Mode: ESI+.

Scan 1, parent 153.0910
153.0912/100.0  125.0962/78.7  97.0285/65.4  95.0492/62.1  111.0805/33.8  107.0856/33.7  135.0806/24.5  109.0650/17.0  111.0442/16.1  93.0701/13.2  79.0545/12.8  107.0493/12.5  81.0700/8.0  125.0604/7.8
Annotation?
Composition C9H13O2+; not identified further. RT 85 s.
Peak assignments: m/z 153.0912 C9H13O2+ (precursor); m/z 135.0806 C9H11O+ loss of H2O; m/z 125.0962 C8H13O+ loss of CO; m/z 125.0604 C7H9O2+ loss of C2H4; m/z 111.0805 C7H11O+ loss of C2H2O; m/z 111.0442 C6H7O2+ loss of C3H6; m/z 109.0650 C7H9O+ loss of C2H4O; m/z 107.0856 C8H11+ loss of CH2O2; m/z 107.0493 C7H7O+ loss of C2H6O; m/z 97.0285 C5H5O2+ loss of C4H8; m/z 95.0492 C6H7O+ loss of C3H6O; m/z 93.0701 C7H9+ loss of C2H4O2; m/z 81.0700 C6H9+ loss of C3H4O2; m/z 79.0545 C6H7+ loss of C3H6O2

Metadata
Source given for the study: environmental samples
Acquired on: Q Exactive
Study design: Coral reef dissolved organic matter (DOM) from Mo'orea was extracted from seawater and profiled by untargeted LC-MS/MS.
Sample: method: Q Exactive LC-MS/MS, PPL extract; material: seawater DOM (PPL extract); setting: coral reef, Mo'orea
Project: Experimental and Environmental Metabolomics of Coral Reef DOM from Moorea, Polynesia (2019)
